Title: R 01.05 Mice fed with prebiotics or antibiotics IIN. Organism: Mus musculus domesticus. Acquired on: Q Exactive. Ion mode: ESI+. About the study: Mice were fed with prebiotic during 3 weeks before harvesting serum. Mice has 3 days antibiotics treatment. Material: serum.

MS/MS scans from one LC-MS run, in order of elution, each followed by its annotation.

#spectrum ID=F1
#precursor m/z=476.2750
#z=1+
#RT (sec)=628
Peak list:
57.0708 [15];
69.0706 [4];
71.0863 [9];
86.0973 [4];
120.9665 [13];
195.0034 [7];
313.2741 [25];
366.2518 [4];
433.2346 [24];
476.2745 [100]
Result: Level 3: C21H44NO7P | [M+Na]+ | LPE 16:0 or isomer. Class: lysophosphatidylethanolamine.
Peak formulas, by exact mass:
  57.0708 = C4H9+
  69.0706 = C5H9+
  71.0863 = C5H11+
  195.0034 = C3H9NaO6P+
  313.2741 = C19H37O3+
  433.2346 = C19H39NaO7P+ (loss of C2H5N)
  476.2745 = C21H44NNaO7P+ precursor

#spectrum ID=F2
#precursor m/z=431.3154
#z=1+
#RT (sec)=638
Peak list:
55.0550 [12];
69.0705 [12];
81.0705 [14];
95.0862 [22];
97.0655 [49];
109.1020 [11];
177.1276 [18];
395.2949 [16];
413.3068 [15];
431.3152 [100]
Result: Precursor ion composition C27H43O4+; no structure assigned.
Peak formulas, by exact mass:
  55.0550 = C4H7+
  69.0705 = C5H9+
  81.0705 = C6H9+
  95.0862 = C7H11+
  97.0655 = C6H9O+
  109.1020 = C8H13+
  177.1276 = C12H17O+
  395.2949 = C27H39O2+ (loss of 2 H2O)
  413.3068 = C27H41O3+ (loss of H2O)
  431.3152 = C27H43O4+ precursor

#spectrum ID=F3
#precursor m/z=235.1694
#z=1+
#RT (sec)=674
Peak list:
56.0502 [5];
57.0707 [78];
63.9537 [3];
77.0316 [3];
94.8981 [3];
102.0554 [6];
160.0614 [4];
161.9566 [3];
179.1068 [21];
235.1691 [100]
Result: Ion C15H23O2+, likely [M+H]+ of C15H22O2; structure open. (p = 0.95).
Peak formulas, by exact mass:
  57.0707 = C4H9+
  179.1068 = C11H15O2+ (loss of C4H8)
  235.1691 = C15H23O2+ precursor
Structure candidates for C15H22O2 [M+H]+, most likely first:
  3,5-Ditert-butyl-4-hydroxybenzaldehyde, CC(C)(C)c1cc(C=O)cc(C(C)(C)C)c1O, p=0.48
  3,5-Di-tert-butylsalicylaldehyde, CC(C)(C)c1cc(C=O)c(O)c(C(C)(C)C)c1, p=0.08
  2-methylpropyl 4-tert-butylbenzoate, CC(C)COC(=O)c1ccc(C(C)(C)C)cc1, p=0.03
  not listed, p=0.41

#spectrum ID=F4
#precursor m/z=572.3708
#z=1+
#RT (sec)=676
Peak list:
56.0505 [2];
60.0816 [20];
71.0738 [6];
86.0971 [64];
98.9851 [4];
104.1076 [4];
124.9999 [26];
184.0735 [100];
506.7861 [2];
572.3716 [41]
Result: Level 3: LPC 22:4 | C30H54NO7P | [M+H]+.
Peak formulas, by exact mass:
  60.0816 = C3H10N+
  86.0971 = C5H12N+
  98.9851 = H4O4P+
  104.1076 = C5H14NO+
  124.9999 = C2H6O4P+
  184.0735 = C5H15NO4P+
  572.3716 = C30H55NO7P+ precursor

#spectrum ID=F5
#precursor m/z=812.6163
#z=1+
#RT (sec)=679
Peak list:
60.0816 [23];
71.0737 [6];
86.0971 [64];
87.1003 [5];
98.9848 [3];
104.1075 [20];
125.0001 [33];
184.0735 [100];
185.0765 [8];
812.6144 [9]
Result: Level 3: PC 38:3 | C46H86NO8P | [M+H]+.
Peak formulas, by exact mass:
  60.0816 = C3H10N+
  86.0971 = C5H12N+
  104.1075 = C5H14NO+
  125.0001 = C2H6O4P+
  184.0735 = C5H15NO4P+
  812.6144 = C46H87NO8P+ precursor

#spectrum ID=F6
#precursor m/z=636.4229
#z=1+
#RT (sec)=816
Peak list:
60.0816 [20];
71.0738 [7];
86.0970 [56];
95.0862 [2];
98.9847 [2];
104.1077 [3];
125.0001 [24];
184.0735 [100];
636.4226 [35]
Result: The ion is C32H63NO9P+. Class: Glycerophospholipids. (p = 0.99).
Peak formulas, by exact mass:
  60.0816 = C3H10N+
  86.0970 = C5H12N+
  125.0001 = C2H6O4P+
  184.0735 = C5H15NO4P+
  636.4226 = C32H63NO9P+ precursor

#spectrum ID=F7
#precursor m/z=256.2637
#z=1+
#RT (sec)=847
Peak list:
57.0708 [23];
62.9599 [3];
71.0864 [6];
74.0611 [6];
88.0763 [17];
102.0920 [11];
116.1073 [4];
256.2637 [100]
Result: Level 2: Palmitamide | C16H33NO | [M+H]+ | CCCCCCCCCCCCCCCC(N)=O The spectrum does not place double bonds or branches. Belongs to Lipids and lipid-like molecules / Fatty Acyls.
Peak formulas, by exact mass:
  57.0708 = C4H9+
  71.0864 = C5H11+
  74.0611 = C3H8NO+
  88.0763 = C4H10NO+
  102.0920 = C5H12NO+
  116.1073 = C6H14NO+
  256.2637 = C16H34NO+ precursor

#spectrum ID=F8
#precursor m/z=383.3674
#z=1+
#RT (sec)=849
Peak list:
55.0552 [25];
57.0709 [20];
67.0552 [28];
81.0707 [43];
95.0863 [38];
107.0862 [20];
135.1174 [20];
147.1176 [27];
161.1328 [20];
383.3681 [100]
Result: The ion is C28H47+. Class: Steroids and steroid derivatives. (p = 1.00).
Peak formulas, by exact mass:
  55.0552 = C4H7+
  57.0709 = C4H9+
  67.0552 = C5H7+
  81.0707 = C6H9+
  95.0863 = C7H11+
  107.0862 = C8H11+
  135.1174 = C10H15+
  147.1176 = C11H15+
  161.1328 = C12H17+
  383.3681 = C28H47+ precursor
Structure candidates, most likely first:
  Campesterol, CC(C)C(C)CCC(C)C1CCC2C3CC=C4CC(O)CCC4(C)C3CCC12C as [M+H-H2O]+, p=0.26
  6alpha-hydroxycampestanol, CC(C)C(C)CCC(C)C1CCC2C3CC(O)C4CC(O)CCC4(C)C3CCC12C as [M+H-2H2O]+, p=0.04
  not listed, p=0.70

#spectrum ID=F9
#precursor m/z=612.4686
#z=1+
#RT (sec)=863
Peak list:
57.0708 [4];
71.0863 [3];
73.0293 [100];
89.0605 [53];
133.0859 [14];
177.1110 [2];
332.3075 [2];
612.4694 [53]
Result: Ion C31H66NO10+, likely [M+NH4]+ of C31H62O10; structure open. (p = 0.96).
Peak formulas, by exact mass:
  73.0293 = C3H5O2+
  89.0605 = C4H9O2+
  133.0859 = C6H13O3+
  612.4694 = C31H66NO10+ precursor

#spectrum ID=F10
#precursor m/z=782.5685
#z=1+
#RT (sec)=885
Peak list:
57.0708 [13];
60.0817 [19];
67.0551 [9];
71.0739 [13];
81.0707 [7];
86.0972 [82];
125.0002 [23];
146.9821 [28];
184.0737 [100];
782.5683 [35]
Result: The ion is C42H82NNaO8P+. Class: Glycerophospholipids. (p = 0.95).
Peak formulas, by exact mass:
  57.0708 = C4H9+
  60.0817 = C3H10N+
  67.0551 = C5H7+
  81.0707 = C6H9+
  86.0972 = C5H12N+
  146.9821 = C2H5NaO4P+
  782.5683 = C42H82NNaO8P+ precursor
